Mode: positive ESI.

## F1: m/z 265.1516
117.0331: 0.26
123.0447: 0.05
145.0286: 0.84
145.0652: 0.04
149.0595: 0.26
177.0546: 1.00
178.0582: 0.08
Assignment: No confident match or formula. Retention 117 s.

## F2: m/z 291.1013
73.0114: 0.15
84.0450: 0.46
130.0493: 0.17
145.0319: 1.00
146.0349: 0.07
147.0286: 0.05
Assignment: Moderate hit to Glutamyl-S-allylcysteine, C=CCSCC(NC(=O)CCC(N)C(=O)O)C(=O)O; C11H18N2O5S as [M+H]+. The formula is firmer than the structure. Retention 47 s.
Assigned peaks: 73.0114 C3H5S+ | 84.0450 C4H6NO+ | 130.0493 C5H8NO3+ | 145.0319 C6H9O2S+

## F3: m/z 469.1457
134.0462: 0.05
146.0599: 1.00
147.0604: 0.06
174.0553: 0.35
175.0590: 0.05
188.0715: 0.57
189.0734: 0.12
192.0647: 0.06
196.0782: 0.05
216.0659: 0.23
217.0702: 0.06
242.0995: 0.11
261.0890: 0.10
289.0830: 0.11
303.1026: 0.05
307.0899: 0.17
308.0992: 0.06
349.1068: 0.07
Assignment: C20H25N2O11+; most likely C20H24N2O11 as [M+H]+. No structure assigned. Estimated probability 0.95. Retention 40 s.
Assigned peaks: 146.0599 C9H8NO+ | 174.0553 C10H8NO2+ | 188.0715 C11H10NO2+ | 192.0647 C10H10NO3+ | 216.0659 C12H10NO3+ | 289.0830 C14H13N2O5+ | 303.1026 C8H19N2O10+ | 307.0899 C11H17NO9+•
Possible structures for C20H24N2O11 [M+H]+ (probability): O=C(O)CC(NC(=O)CC1C(=O)N(C2OC(CO)C(O)C(O)C2O)c2ccccc21)C(=O)O 0.18 | something else 0.82

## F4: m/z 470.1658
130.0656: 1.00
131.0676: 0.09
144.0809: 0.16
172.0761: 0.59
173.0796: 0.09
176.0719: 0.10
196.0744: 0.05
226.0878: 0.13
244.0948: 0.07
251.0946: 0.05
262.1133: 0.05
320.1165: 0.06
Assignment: C21H28NO11+; most likely C21H27NO11 as [M+H]+. No structure assigned. Estimated probability 0.98. Retention 81 s.
Assigned peaks: 130.0656 C9H8N+ | 144.0809 C10H10N+ | 172.0761 C11H10NO+
Possible structures for C21H27NO11 [M+H]+ (probability): O=C(Cc1cn(C2OC(CO)C(O)C2O)c2ccccc12)OCC1OC(O)C(O)C(O)C1O (in silico) 0.09 | O=C(O)Cc1cn(C2OCC(O)C(O)C2OC2OC(CO)C(O)C(O)C2O)c2ccccc12 0.04 | O=C(Cc1cn(C2OC(CO)C(O)C2O)c2ccccc12)OC1OC(CO)C(O)C(O)C1O (in silico) 0.03 | something else 0.84

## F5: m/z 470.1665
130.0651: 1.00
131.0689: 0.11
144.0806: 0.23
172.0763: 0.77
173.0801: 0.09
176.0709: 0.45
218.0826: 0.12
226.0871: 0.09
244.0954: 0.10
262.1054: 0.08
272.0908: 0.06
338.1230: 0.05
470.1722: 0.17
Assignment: C21H28NO11+; most likely C21H27NO11 as [M+H]+. No structure assigned. Estimated probability 0.98. Retention 187 s.
Assigned peaks: 130.0651 C9H8N+ | 144.0806 C10H10N+ | 172.0763 C11H10NO+ | 176.0709 C10H10NO2+ | 226.0871 C14H12NO2+ | 272.0908 C15H14NO4+ | 338.1230 C16H20NO7+
Possible structures for C21H27NO11 [M+H]+ (probability): O=C(Cc1cn(C2OC(CO)C(O)C2O)c2ccccc12)OCC1OC(O)C(O)C(O)C1O (in silico) 0.09 | O=C(O)Cc1cn(C2OCC(O)C(O)C2OC2OC(CO)C(O)C(O)C2O)c2ccccc12 0.04 | O=C(Cc1cn(C2OC(CO)C(O)C2O)c2ccccc12)OC1OC(CO)C(O)C(O)C1O (in silico) 0.03 | something else 0.84

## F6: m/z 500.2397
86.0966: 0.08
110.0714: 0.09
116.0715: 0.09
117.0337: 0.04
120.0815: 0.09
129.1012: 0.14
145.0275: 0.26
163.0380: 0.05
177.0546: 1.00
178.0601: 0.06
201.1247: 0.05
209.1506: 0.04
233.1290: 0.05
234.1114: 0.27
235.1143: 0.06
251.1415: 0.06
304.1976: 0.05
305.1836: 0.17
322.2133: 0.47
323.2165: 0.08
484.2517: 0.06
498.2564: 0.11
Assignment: C26H34N3O7+; most likely C26H33N3O7 as [M+H]+. No structure assigned. Estimated probability 0.98. Retention 235 s.
Assigned peaks: 86.0966 C5H12N+ | 110.0714 C5H8N3+ | 116.0715 C5H10NO2+ | 117.0337 C8H5O+ | 120.0815 C8H10N+ | 129.1012 C6H13N2O+ | 145.0275 C9H5O2+ | 163.0380 C9H7O3+ | 177.0546 C10H9O3+ | 233.1290 C13H17N2O2+ | 234.1114 C13H16NO3+ | 322.2133 C17H28N3O3+

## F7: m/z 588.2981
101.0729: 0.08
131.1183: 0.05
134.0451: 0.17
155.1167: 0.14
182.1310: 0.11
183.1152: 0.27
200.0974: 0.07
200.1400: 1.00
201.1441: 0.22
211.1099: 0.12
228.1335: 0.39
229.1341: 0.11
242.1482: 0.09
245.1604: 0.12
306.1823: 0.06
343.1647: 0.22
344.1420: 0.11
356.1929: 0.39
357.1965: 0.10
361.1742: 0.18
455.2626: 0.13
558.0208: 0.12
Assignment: C24H42N7O10+; most likely C24H41N7O10 as [M+H]+. No structure assigned. Class: Carboxylic acids and derivatives. Estimated probability 0.99. Retention 146 s.
Assigned peaks: 131.1183 C6H15N2O+ | 200.1400 C9H18N3O2+ | 211.1099 C13H13N3+• | 228.1335 C10H18N3O3+ | 245.1604 C10H21N4O3+ | 344.1420 C9H22N5O9+

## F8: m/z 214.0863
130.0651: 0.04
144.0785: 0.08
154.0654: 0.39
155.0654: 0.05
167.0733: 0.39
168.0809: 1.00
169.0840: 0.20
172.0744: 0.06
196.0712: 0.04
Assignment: C13H12NO2+; most likely C13H11NO2 as [M+H]+. No structure assigned. Estimated probability 0.95. Retention 115 s.
Assigned peaks: 130.0651 C9H8N+ (C4H4O2 lost) | 154.0654 C11H8N+ (C2H4O2 lost) | 167.0733 C12H9N+• | 168.0809 C12H10N+ (CH2O2 lost)
Possible structures for C13H11NO2 [M+H]+ (probability): 5-(1H-indol-3-yl)penta-2,4-dienoic acid, O=C(O)C=CC=Cc1c[nH]c2ccccc12 0.05 | 2-(3H-pyrrolo[1,2-a]indol-3-yl)acetic acid, O=C(O)CC1C=Cn2c1cc1ccccc12 0.05 | something else 0.90

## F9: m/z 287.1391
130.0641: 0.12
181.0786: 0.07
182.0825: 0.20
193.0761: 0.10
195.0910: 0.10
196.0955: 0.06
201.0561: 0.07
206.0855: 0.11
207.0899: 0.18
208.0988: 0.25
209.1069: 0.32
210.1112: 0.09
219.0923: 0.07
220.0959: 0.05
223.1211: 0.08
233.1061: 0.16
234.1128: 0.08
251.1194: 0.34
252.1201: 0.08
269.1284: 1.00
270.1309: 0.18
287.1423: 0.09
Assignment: C16H19N2O3+; most likely C16H18N2O3 as [M+H]+. No structure assigned. Estimated probability 0.99. Retention 190 s.
Assigned peaks: 130.0641 C9H8N+ | 193.0761 C13H9N2+ (C3H10O3 lost) | 195.0910 C13H11N2+ (C3H8O3 lost) | 208.0988 C14H12N2+• | 209.1069 C14H13N2+ (C2H6O3 lost) | 219.0923 C15H11N2+ (CH8O3 lost) | 220.0959 C12H14NO3+ (C4H5N lost) | 233.1061 C16H13N2+ (3 H2O lost) | 234.1128 C13H16NO3+ (C3H3N lost) | 269.1284 C16H17N2O2+ (H2O lost)
Possible structures for C16H18N2O3 [M+H]+ (probability): 5-(9H-pyrido[3,4-b]indol-1-yl)pentane-1,2,5-triol, OCC(O)CCC(O)c1nccc2c1[nH]c1ccccc12 (in silico) 0.07 | CC(C(O)CO)C(O)c1nccc2c1[nH]c1ccccc12 (in silico) 0.05 | OCC(O)C(O)CCc1nccc2c1[nH]c1ccccc12 (in silico) 0.03 | something else 0.85

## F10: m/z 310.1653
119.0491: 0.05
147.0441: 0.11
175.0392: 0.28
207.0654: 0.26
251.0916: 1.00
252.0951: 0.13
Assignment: Putatively Sinapine (C16H24NO5, [M]+): COc1cc(C=CC(=O)OCC[N+](C)(C)C)cc(OC)c1O. Belongs to Cinnamic acids and derivatives. Retention 187 s.
Assigned peaks: 119.0491 C8H7O+ | 147.0441 C9H7O2+ coumaroyl acylium | 207.0654 C11H11O4+ from *C(=O)C=Cc1cc(OC)c(O)c(OC)c1 | 251.0916 C13H15O5+ from *CCOC(=O)C=Cc1cc(OC)c(O)c(OC)c1

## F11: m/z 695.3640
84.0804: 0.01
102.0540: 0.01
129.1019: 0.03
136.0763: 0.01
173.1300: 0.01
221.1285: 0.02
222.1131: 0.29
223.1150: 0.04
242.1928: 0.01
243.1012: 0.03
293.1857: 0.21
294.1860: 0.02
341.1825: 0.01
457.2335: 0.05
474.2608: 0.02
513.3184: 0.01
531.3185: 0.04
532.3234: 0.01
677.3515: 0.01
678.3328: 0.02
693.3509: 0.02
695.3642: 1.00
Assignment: C37H51N4O9+; most likely C37H50N4O9 as [M+H]+. No structure assigned. Class: Phenols. Estimated probability 0.95. Retention 224 s.
Assigned peaks: 84.0804 C5H10N+ | 102.0540 C4H8NO2+ | 129.1019 C6H13N2O+ | 136.0763 C8H10NO+ | 221.1285 C12H17N2O2+ | 222.1131 C12H16NO3+ | 243.1012 C15H15O3+ | 293.1857 C16H25N2O3+ | 294.1860 C20H24NO+ | 341.1825 C15H25N4O5+ | 457.2335 C25H33N2O6+ | 531.3185 C28H43N4O6+ | 677.3515 C37H49N4O8+ (H2O lost) | 695.3642 C37H51N4O9+ (precursor)
Possible structures for C37H50N4O9 [M+H]+ (probability): NCCCN(CCCCN(CCCNC(=O)CCc1ccc(O)c(O)c1)C(=O)CCc1ccc(O)c(O)c1)C(=O)CCc1ccc(O)c(O)c1 0.19 | O=C(CCc1ccc(O)c(O)c1)NCCCNCCCCN(CCCNC(=O)CCc1ccc(O)c(O)c1)C(=O)CCc1ccc(O)c(O)c1 (in silico) 0.19 | something else 0.62

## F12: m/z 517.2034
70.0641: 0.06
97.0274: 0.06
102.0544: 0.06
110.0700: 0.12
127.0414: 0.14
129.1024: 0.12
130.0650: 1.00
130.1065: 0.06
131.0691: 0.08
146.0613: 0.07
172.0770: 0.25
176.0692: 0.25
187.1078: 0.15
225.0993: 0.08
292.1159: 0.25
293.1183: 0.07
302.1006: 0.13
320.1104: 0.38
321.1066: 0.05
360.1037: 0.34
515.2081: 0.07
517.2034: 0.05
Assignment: C22H33N2O12+; most likely C22H29NO12 as [M+NH4]+. No structure assigned. Estimated probability 0.95. Retention 207 s.
Assigned peaks: 70.0641 C4H8N+ | 97.0274 C5H5O2+ | 102.0544 C4H8NO2+ | 127.0414 C9H5N+• | 129.1024 C6H13N2O+ | 130.0650 C9H8N+ | 187.1078 C8H15N2O3+ | 302.1006 C13H18O8+• | 320.1104 C13H20O9+• | 321.1066 C15H17N2O6+ | 360.1037 C15H20O10+• | 517.2034 C22H33N2O12+ (precursor)

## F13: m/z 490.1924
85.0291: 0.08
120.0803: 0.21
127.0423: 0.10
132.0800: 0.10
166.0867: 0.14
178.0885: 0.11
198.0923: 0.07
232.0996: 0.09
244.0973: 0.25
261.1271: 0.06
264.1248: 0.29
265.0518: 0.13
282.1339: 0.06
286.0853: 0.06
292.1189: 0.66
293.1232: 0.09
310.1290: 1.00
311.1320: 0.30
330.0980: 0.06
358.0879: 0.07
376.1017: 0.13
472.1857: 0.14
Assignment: C21H32NO12+; most likely C21H31NO12 as [M+H]+. No structure assigned. Class: Carboxylic acids and derivatives. Estimated probability 0.96. Retention 36 s.
Assigned peaks: 85.0291 C4H5O2+ | 120.0803 C8H10N+ | 127.0423 C9H5N+• | 132.0800 C9H10N+ | 166.0867 C9H12NO2+ | 244.0973 C14H14NO3+ | 261.1271 C19H17O+ | 282.1339 C14H20NO5+ | 292.1189 C15H18NO5+ | 310.1290 C15H20NO6+ | 376.1017 C18H18NO8+
Possible structures for C21H31NO12 [M+H]+ (probability): O=C(O)C(Cc1ccccc1)NCC1(O)OCC(O)C(OC2OC(CO)C(O)C(O)C2O)C1O 0.24 | O=C(O)C(Cc1ccccc1)NCC1(O)OC(CO)C(OC2OC(CO)C(O)C(O)C2O)C1O (in silico) 0.06 | something else 0.70

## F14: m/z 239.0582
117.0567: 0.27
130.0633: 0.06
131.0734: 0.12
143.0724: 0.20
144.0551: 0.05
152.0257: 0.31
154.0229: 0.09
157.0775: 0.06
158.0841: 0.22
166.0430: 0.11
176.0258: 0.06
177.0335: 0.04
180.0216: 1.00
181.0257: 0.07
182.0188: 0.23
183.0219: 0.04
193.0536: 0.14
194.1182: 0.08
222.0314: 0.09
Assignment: C11H12ClN2O2+; most likely C11H11ClN2O2 as [M+H]+. No structure assigned. Estimated probability 0.99. Retention 188 s.
Assigned peaks: 117.0567 C8H7N+• | 131.0734 C9H9N+• | 143.0724 C10H9N+• | 152.0257 C8H7ClN+ (C3H5NO2 lost) | 158.0841 C10H10N2+• | 176.0258 C10H7ClN+ (CH5NO2 lost) | 180.0216 C9H7ClNO+ (C2H5NO lost) | 222.0314 C11H9ClNO2+ (NH3 lost)
Possible structures for C11H11ClN2O2 [M+H]+ (probability): NC(Cc1c[nH]c2cc(Cl)ccc12)C(=O)O 0.21 | NC(Cc1c[nH]c2c(Cl)cccc12)C(=O)O 0.17 | 2-amino-3-(4-chloro-1H-indol-3-yl)propanoic acid, NC(Cc1c[nH]c2cccc(Cl)c12)C(=O)O 0.10 | 5-chloro-dl-tryptophan, NC(Cc1c[nH]c2ccc(Cl)cc12)C(=O)O 0.05 | something else 0.47

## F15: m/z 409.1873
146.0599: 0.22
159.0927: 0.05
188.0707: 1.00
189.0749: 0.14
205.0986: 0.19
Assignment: The ion is C22H25N4O4+. Class: Indoles and derivatives. Estimated probability 0.99. Retention 57 s.
Assigned peaks: 146.0599 C9H8NO+ | 188.0707 C11H10NO2+
Possible structures for C11H12N2O2 [2M+H]+ (probability): Tryptophan, NC(Cc1c[nH]c2ccccc12)C(=O)O 0.30 | something else 0.70

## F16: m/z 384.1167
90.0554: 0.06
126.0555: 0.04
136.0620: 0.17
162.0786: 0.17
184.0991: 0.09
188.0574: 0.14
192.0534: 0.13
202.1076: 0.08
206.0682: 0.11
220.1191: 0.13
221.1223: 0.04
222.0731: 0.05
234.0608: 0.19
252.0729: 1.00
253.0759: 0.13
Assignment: Putatively S-N6-succinyladenosine (C14H17N5O8, [M+H]+): O=C(O)CC(Nc1ncnc2c1ncn2C1OC(CO)C(O)C1O)C(=O)O. Compound class: Nucleosides, nucleotides, and analogues > Purine nucleosides. Retention 41 s.
Assigned peaks: 136.0620 C5H6N5+ protonated adenine | 162.0786 C9H10N2O+• | 188.0574 C8H6N5O+ | 192.0534 C9H8N2O3+• | 206.0682 C10H10N2O3+• | 234.0608 C8H12NO7+ | 252.0729 C9H10N5O4+ from *n1cnc2c(NC(CC(=O)O)C(=O)O)ncnc21

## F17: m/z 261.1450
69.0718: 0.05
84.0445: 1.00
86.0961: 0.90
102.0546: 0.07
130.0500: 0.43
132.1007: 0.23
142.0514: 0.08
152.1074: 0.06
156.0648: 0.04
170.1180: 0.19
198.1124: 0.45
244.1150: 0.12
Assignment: [M+H]+, C11H20N2O5, C(O)(CCC(N)C(=O)O)=NC(CC(C)C)C(=O)O, gamma-Glutamylleucine [level 2] Regioisomers cannot be ruled out by MS2. Retention 58 s.
Assigned peaks: 84.0445 C4H6NO+ | 86.0961 C5H12N+ | 130.0500 C5H8NO3+ | 152.1074 C9H14NO+ | 170.1180 C9H16NO2+ (C2H5NO3 lost) | 198.1124 C10H16NO3+ (CH5NO2 lost)

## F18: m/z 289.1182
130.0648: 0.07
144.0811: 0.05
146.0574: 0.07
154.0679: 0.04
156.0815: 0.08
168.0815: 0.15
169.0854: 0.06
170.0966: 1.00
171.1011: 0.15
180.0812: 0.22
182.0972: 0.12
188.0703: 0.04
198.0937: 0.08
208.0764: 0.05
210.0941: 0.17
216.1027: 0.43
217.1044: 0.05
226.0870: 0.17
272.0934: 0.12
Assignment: C15H17N2O4+; most likely C15H16N2O4 as [M+H]+. No structure assigned. Estimated probability 0.99. Retention 165 s.
Assigned peaks: 130.0648 C9H8N+ | 144.0811 C10H10N+ | 156.0815 C11H10N+ | 168.0815 C12H10N+ | 170.0966 C12H12N+ | 180.0812 C13H10N+ | 182.0972 C13H12N+ | 188.0703 C11H10NO2+ | 208.0764 C14H10NO+ (CH7NO3 lost) | 216.1027 C13H14NO2+ (C2H3NO2 lost) | 226.0870 C14H12NO2+ (CH5NO2 lost)
Possible structures for C15H16N2O4 [M+H]+ (probability): O=C(O)CCC1NC(C(=O)O)Cc2c1[nH]c1ccccc21 0.49 | O=C(O)CCC1(C(=O)O)NCCc2c1[nH]c1ccccc21 0.09 | something else 0.42

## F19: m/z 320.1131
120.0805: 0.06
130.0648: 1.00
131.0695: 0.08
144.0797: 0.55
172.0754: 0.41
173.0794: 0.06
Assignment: The ion is C16H18NO6+. Estimated probability 0.96. Retention 206 s.
Assigned peaks: 120.0805 C8H10N+ | 130.0648 C9H8N+ | 172.0754 C11H10NO+

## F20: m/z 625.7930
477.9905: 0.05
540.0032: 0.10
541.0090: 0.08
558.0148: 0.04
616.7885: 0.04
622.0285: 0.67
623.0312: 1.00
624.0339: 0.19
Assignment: Not annotated. Retention 228 s.

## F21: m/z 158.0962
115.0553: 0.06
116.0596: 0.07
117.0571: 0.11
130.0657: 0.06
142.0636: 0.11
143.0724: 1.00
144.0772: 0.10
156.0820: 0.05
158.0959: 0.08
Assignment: The ion is C11H12N+. May be an in-source fragment. Estimated probability 1.00. Retention 114 s.
Assigned peaks: 117.0571 C8H7N+• | 130.0657 C9H8N+ (C2H4 lost) | 143.0724 C10H9N+• | 158.0959 C11H12N+ (precursor)

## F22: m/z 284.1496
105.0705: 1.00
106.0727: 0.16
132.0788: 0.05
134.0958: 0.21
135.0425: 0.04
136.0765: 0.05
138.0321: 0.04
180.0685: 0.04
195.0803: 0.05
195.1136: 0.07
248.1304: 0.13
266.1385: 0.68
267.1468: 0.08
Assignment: C14H22NO5+; most likely C14H21NO5 as [M+H]+. No structure assigned. Estimated probability 0.96. Retention 43 s.
Assigned peaks: 105.0705 C8H9+ | 134.0958 C9H12N+ | 136.0765 C8H10NO+ | 195.0803 C14H11O+ (H11NO4 lost) | 266.1385 C14H20NO4+ (H2O lost)
Possible structures for C14H21NO5 [M+H]+ (probability): 3,4,5,6-tetrahydroxy-2-(2-phenylethylamino)hexanal, O=CC(NCCc1ccccc1)C(O)C(O)C(O)CO 0.14 | OCC1OC(O)(CNCCc2ccccc2)C(O)C1O (in silico) 0.05 | OC1COC(O)(CNCCc2ccccc2)C(O)C1O (in silico) 0.05 | OCC1(O)OC(CNCCc2ccccc2)C(O)C1O 0.03 | something else 0.73

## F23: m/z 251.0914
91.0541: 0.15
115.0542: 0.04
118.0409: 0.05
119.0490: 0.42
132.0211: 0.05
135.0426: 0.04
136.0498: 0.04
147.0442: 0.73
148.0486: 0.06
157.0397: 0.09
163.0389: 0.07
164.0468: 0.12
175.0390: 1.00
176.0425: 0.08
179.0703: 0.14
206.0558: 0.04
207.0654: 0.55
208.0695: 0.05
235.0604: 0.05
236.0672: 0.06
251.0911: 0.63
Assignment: Level 3: related to the [M+H]+ ion of Sinapic acid, COc1cc(C=CC(=O)O)cc(OC)c1O, with +C2H2 (+26.0157 Da). That gives C13H14O5 ([M+H]+). Suggests C2H2 more (two carbons and a double bond). The formula is firmer than the structure. Retention 187 s.
Assigned peaks: 115.0542 C9H7+ | 119.0490 C8H7O+ | 147.0442 C9H7O2+ | 164.0468 C9H8O3+• | 175.0390 C10H7O3+ (C3H8O2 lost) | 179.0703 C10H11O3+ (C3H4O2 lost) | 207.0654 C11H11O4+ (C2H4O lost) | 251.0911 C13H15O5+ (precursor)

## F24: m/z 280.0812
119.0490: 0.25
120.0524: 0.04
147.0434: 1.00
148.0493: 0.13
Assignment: The ion is C13H14NO6+. Class: Carboxylic acids and derivatives. Estimated probability 0.99. Retention 144 s.
Assigned peaks: 119.0490 C8H7O+ | 147.0434 C9H7O2+

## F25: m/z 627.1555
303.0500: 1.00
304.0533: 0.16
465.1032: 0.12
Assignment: The ion is C27H31O17+. Class: Flavonoids. Estimated probability 0.99. Retention 211 s.
Assigned peaks: 303.0500 C15H11O7+ | 465.1032 C21H21O12+
Possible structures (probability): Delphinidin 3,5-diglucoside, OCC1OC(Oc2cc3c(OC4OC(CO)C(O)C(O)C4O)cc(O)cc3[o+]c2-c2cc(O)c(O)c(O)c2)C(O)C(O)C1O as [M]+ 0.18 | q-Gal-glu, O=c1c(OC2OC(CO)C(O)C(O)C2O)c(-c2ccc(O)c(O)c2)oc2cc(OC3OC(CO)C(O)C(O)C3O)cc(O)c12 as [M+H]+ 0.08 | something else 0.74

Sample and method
Source given for the study: food metagenome
Mass spectrometer: maXis
Sample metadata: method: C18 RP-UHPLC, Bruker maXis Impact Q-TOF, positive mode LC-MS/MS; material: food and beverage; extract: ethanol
Title: Global Foodomics dataset 3500
MassIVE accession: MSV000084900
